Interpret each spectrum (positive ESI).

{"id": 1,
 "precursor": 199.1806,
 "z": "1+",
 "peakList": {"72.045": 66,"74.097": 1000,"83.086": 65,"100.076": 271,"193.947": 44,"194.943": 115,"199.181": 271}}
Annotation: Ion C11H23N2O+, likely [M+H]+ of C11H22N2O; structure open. Class: Organic carbonic acids and derivatives. Confidence 0.95. tR 5.4 min.
Peak assignments: 72.045 C3H6NO+; 74.097 C4H12N+; 83.086 C6H11+; 100.076 C5H10NO+ loss of C6H13N; 199.181 C11H23N2O+ (precursor)
Ranked candidates for C11H22N2O [M+H]+: 3-cyclohexyl-1,1-diethylurea, CCN(CC)C(=O)NC1CCCCC1: 0.20; something else: 0.80

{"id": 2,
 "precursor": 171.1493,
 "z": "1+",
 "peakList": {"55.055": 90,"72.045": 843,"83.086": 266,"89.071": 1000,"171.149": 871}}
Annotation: Ion C9H19N2O+, likely [M+H]+ of C9H18N2O; structure open. Confidence 0.90. tR 5.1 min.
Peak assignments: 55.055 C4H7+; 72.045 C3H6NO+ loss of C6H13N; 83.086 C6H11+ loss of C3H8N2O; 89.071 C3H9N2O+ loss of C6H10; 171.149 C9H19N2O+ (precursor)
Ranked candidates for C9H18N2O [M+H]+: 3-Cyclohexyl-1,1-dimethylurea, CN(C)C(=O)NC1CCCCC1: 0.28; something else: 0.72

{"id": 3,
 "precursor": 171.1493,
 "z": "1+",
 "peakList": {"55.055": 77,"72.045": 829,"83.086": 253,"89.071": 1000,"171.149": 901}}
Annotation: Ion C9H19N2O+, likely [M+H]+ of C9H18N2O; structure open. Confidence 0.91. tR 5.1 min.
Peak assignments: 55.055 C4H7+; 72.045 C3H6NO+ loss of C6H13N; 83.086 C6H11+ loss of C3H8N2O; 89.071 C3H9N2O+ loss of C6H10; 171.149 C9H19N2O+ (precursor)
Ranked candidates for C9H18N2O [M+H]+: 3-Cyclohexyl-1,1-dimethylurea, CN(C)C(=O)NC1CCCCC1: 0.28; something else: 0.72

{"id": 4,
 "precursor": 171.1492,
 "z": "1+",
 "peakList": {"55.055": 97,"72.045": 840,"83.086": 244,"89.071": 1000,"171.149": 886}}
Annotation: Ion C9H19N2O+, likely [M+H]+ of C9H18N2O; structure open. Confidence 0.91. tR 5.3 min.
Peak assignments: 55.055 C4H7+; 72.045 C3H6NO+ loss of C6H13N; 83.086 C6H11+ loss of C3H8N2O; 89.071 C3H9N2O+ loss of C6H10; 171.149 C9H19N2O+ (precursor)
Ranked candidates for C9H18N2O [M+H]+: 3-Cyclohexyl-1,1-dimethylurea, CN(C)C(=O)NC1CCCCC1: 0.28; something else: 0.72

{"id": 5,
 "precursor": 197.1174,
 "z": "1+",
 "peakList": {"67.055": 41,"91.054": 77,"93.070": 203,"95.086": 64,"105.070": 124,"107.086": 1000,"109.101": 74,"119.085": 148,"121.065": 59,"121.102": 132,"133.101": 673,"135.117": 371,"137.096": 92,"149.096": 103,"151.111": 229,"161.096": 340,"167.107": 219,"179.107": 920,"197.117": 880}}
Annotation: Neutral formula C11H16O3 ([M+H]+); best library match Loliolide, SMILES CC1(C)CC(O)CC2(C)OC(=O)C=C12. Class: Organoheterocyclic compounds > Benzofurans. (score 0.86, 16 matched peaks). tR 5.2 min.
Peak assignments: 91.054 C7H7+; 93.070 C7H9+; 95.086 C7H11+; 105.070 C8H9+ loss of C3H8O3; 107.086 C8H11+ loss of C3H6O3; 109.101 C8H13+ loss of C3H4O3; 119.085 C9H11+ loss of C2H6O3; 121.065 C8H9O+ loss of C3H8O2; 133.101 C10H13+ loss of CH2O2 + H2O; 135.117 C10H15+ loss of CH2O3; 137.096 C9H13O+ loss of C2H4O2; 151.111 C10H15O+ loss of CH2O2; 161.096 C11H13O+ loss of 2 H2O; 179.107 C11H15O2+ loss of H2O; 197.117 C11H17O3+ (precursor)

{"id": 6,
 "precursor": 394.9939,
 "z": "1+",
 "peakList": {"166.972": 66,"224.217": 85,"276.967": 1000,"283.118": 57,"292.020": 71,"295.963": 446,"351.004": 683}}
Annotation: Unassigned. tR 5.4 min.

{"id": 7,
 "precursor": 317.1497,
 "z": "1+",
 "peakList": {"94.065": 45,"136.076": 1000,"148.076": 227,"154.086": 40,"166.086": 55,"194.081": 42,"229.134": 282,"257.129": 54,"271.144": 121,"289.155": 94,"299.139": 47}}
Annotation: The ion is C17H21N2O4+. Class: Tetrapyrroles and derivatives. Confidence 1.00. tR 5.2 min.
Peak assignments: 94.065 C6H8N+; 136.076 C8H10NO+; 148.076 C9H10NO+; 154.086 C8H12NO2+; 166.086 C9H12NO2+; 194.081 C10H12NO3+; 229.134 C14H17N2O+ loss of C3H4O3; 257.129 C15H17N2O2+ loss of C2H4O2; 271.144 C16H19N2O2+ loss of CH2O2; 289.155 C16H21N2O3+ loss of CO; 299.139 C17H19N2O3+ loss of H2O

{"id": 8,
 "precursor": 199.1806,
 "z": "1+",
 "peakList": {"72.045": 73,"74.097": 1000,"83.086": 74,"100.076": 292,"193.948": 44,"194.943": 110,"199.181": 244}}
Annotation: Ion C11H23N2O+, likely [M+H]+ of C11H22N2O; structure open. Class: Organic carbonic acids and derivatives. Confidence 0.95. tR 5.2 min.
Peak assignments: 72.045 C3H6NO+; 74.097 C4H12N+; 83.086 C6H11+; 100.076 C5H10NO+ loss of C6H13N; 199.181 C11H23N2O+ (precursor)
Ranked candidates for C11H22N2O [M+H]+: 3-cyclohexyl-1,1-diethylurea, CCN(CC)C(=O)NC1CCCCC1: 0.20; something else: 0.80

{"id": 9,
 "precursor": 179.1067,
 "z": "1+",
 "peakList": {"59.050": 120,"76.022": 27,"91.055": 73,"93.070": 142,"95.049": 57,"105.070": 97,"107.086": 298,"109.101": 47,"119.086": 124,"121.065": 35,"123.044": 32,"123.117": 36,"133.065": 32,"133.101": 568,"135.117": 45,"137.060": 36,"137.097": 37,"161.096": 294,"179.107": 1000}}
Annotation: The ion is C11H15O2+. Confidence 1.00. tR 5.3 min.
Peak assignments: 59.050 C3H7O+; 91.055 C7H7+ loss of C4H8O2; 93.070 C7H9+ loss of C4H6O2; 95.049 C6H7O+ loss of C5H8O; 105.070 C8H9+ loss of C3H6O2; 107.086 C8H11+ loss of C3H4O2; 109.101 C8H13+ loss of C3H2O2; 119.086 C9H11+ loss of C2H4O2; 121.065 C8H9O+ loss of C3H6O; 123.044 C7H7O2+ loss of C4H8; 123.117 C9H15+ loss of C2O2; 133.065 C9H9O+ loss of C2H6O; 133.101 C10H13+ loss of CH2O2; 135.117 C10H15+ loss of CO2; 137.060 C8H9O2+ loss of C3H6; 137.097 C9H13O+ loss of C2H2O; 161.096 C11H13O+ loss of H2O; 179.107 C11H15O2+ (precursor)

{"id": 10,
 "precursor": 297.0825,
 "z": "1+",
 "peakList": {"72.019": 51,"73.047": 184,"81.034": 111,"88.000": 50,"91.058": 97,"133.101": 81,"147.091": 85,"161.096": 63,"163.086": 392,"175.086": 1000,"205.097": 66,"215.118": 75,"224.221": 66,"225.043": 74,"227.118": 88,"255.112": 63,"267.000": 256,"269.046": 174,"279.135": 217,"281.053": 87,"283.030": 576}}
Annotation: Unassigned. tR 5.2 min.

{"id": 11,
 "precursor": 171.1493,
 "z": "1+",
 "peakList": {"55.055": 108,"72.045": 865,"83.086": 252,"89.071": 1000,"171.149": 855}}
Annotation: Ion C9H19N2O+, likely [M+H]+ of C9H18N2O; structure open. Confidence 0.91. tR 5.4 min.
Peak assignments: 55.055 C4H7+; 72.045 C3H6NO+ loss of C6H13N; 83.086 C6H11+ loss of C3H8N2O; 89.071 C3H9N2O+ loss of C6H10; 171.149 C9H19N2O+ (precursor)
Ranked candidates for C9H18N2O [M+H]+: 3-Cyclohexyl-1,1-dimethylurea, CN(C)C(=O)NC1CCCCC1: 0.28; something else: 0.72

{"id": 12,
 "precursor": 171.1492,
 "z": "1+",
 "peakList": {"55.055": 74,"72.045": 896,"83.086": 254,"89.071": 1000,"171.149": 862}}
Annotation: Ion C9H19N2O+, likely [M+H]+ of C9H18N2O; structure open. Confidence 0.90. tR 5.2 min.
Peak assignments: 55.055 C4H7+; 72.045 C3H6NO+ loss of C6H13N; 83.086 C6H11+ loss of C3H8N2O; 89.071 C3H9N2O+ loss of C6H10; 171.149 C9H19N2O+ (precursor)
Ranked candidates for C9H18N2O [M+H]+: 3-Cyclohexyl-1,1-dimethylurea, CN(C)C(=O)NC1CCCCC1: 0.28; something else: 0.72

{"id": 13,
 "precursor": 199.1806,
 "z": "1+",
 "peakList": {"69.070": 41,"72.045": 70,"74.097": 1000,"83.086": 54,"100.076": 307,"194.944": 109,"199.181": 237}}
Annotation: Ion C11H23N2O+, likely [M+H]+ of C11H22N2O; structure open. Class: Organic carbonic acids and derivatives. Confidence 0.96. tR 5.1 min.
Peak assignments: 69.070 C5H9+; 72.045 C3H6NO+; 74.097 C4H12N+; 83.086 C6H11+; 100.076 C5H10NO+ loss of C6H13N; 199.181 C11H23N2O+ (precursor)
Ranked candidates for C11H22N2O [M+H]+: 3-cyclohexyl-1,1-diethylurea, CCN(CC)C(=O)NC1CCCCC1: 0.20; something else: 0.80

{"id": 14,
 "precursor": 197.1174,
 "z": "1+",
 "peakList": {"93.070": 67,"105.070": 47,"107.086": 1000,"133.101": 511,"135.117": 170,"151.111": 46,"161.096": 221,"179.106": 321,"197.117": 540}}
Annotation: [M+H]+, C11H16O3, C1(C)(C)CC(O)CC2(C)OC(=O)C=C12, Loliolide [level 2]. Class: Organoheterocyclic compounds > Benzofurans. tR 5.0 min.
Peak assignments: 93.070 C7H9+; 105.070 C8H9+ loss of C3H8O3; 107.086 C8H11+ loss of C3H6O3; 133.101 C10H13+ loss of CH2O2 + H2O; 135.117 C10H15+ loss of CH2O3; 151.111 C10H15O+ loss of CH2O2; 161.096 C11H13O+ loss of 2 H2O; 179.106 C11H15O2+ loss of H2O; 197.117 C11H17O3+ (precursor)

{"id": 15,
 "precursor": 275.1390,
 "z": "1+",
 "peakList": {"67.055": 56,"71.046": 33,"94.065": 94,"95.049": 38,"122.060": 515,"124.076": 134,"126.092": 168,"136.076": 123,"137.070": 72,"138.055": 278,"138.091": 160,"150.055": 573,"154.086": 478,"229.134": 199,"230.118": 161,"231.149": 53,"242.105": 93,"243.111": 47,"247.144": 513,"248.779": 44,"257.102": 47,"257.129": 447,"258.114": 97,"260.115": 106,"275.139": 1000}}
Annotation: Ion C15H19N2O3+, likely [M+H]+ of C15H18N2O3; structure open. Confidence 0.81. tR 5.4 min.
Peak assignments: 67.055 C5H7+; 94.065 C6H8N+; 95.049 C6H7O+; 122.060 C7H8NO+; 124.076 C7H10NO+; 126.092 C7H12NO+; 136.076 C8H10NO+; 138.055 C7H8NO2+; 138.091 C8H12NO+; 150.055 C8H8NO2+; 154.086 C8H12NO2+; 229.134 C14H17N2O+ loss of CH2O2; 230.118 C14H16NO2+ loss of CH3NO; 242.105 C14H14N2O2+•; 247.144 C14H19N2O2+ loss of CO; 257.129 C15H17N2O2+ loss of H2O; 258.114 C15H16NO3+ loss of NH3; 260.115 C14H16N2O3+•; 275.139 C15H19N2O3+ (precursor)

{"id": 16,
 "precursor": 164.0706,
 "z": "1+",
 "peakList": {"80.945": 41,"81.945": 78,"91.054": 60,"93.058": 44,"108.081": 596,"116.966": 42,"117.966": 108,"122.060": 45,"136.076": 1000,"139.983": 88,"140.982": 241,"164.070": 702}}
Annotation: The ion is C9H10NO2+. Confidence 1.00. tR 5.3 min.
Peak assignments: 91.054 C7H7+ loss of C2H3NO2; 108.081 C7H10N+ loss of C2O2; 122.060 C7H8NO+ loss of C2H2O; 136.076 C8H10NO+ loss of CO; 164.070 C9H10NO2+ (precursor)

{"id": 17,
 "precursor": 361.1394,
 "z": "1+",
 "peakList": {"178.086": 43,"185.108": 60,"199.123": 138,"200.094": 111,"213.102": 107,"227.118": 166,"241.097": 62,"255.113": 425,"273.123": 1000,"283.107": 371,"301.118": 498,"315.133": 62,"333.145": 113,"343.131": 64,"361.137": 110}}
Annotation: Ion C18H21N2O6+, likely [M+H]+ of C18H20N2O6; structure open. Confidence 0.96. tR 5.2 min.
Peak assignments: 178.086 C10H12NO2+; 185.108 C12H13N2+; 199.123 C13H15N2+; 200.094 C12H12N2O+•; 213.102 C13H13N2O+; 227.118 C14H15N2O+; 241.097 C14H13N2O2+; 255.113 C15H15N2O2+; 273.123 C15H17N2O3+ loss of C3H4O3; 283.107 C16H15N2O3+ loss of C2H6O3; 301.118 C16H17N2O4+ loss of C2H4O2; 333.145 C17H21N2O5+ loss of CO; 343.131 C18H19N2O5+ loss of H2O; 361.137 C18H21N2O6+ (precursor)
Ranked candidates for C18H20N2O6 [M+H]+: CC1=C(CCC(=O)O)C(=Cc2[nH]c(C=O)c(C)c2CCC(=O)O)NC1=O (in silico): 0.09; Cc1c(-c2[nH]c(C=O)c(CCC(=O)O)c2C)[nH]c(C=O)c1CCC(=O)O (in silico): 0.03; Cc1c(C=O)[nH]c(-c2[nH]c(C=O)c(C)c2CCC(=O)O)c1CCC(=O)O (in silico): 0.03; something else: 0.85

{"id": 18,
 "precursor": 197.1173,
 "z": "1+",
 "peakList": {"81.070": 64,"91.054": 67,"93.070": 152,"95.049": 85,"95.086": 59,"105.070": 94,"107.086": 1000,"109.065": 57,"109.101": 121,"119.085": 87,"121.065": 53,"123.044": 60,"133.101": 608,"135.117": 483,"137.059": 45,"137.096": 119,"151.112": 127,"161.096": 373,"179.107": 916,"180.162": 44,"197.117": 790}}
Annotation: [M+H]+ of Loliolide (C11H16O3); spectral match. O1C(=O)C=C2C(C)(C)CC(O)CC12C. (Benzofurans). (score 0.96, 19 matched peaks). tR 5.4 min.
Peak assignments: 81.070 C6H9+; 91.054 C7H7+; 93.070 C7H9+; 95.049 C6H7O+; 95.086 C7H11+; 105.070 C8H9+ loss of C3H8O3; 107.086 C8H11+ loss of C3H6O3; 109.065 C7H9O+ loss of C4H8O2; 109.101 C8H13+ loss of C3H4O3; 119.085 C9H11+ loss of C2H6O3; 121.065 C8H9O+ loss of C3H8O2; 123.044 C7H7O2+ loss of C4H10O; 133.101 C10H13+ loss of CH2O2 + H2O; 135.117 C10H15+ loss of CH2O3; 137.096 C9H13O+ loss of C2H4O2; 151.112 C10H15O+ loss of CH2O2; 161.096 C11H13O+ loss of 2 H2O; 179.107 C11H15O2+ loss of H2O; 197.117 C11H17O3+ (precursor)

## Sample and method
Species: Stanieria cyanosphaera SAG 33.87
Instrument: Q Exactive HF
Preparation in this study: Supernatant SPE or methanol-water (4:1) cell pellet extraction; Kinetex C18 micro-flow column, positive ESI, data-dependent MS/MS on Q Exactive HF.
Sample: method: C18 reverse phase, positive ESI, Q Exactive HF; extract: solid-phase extraction of supernatant; material: culture supernatant (SPE)
Study: Native metabolomics cyanobacteria protease screen
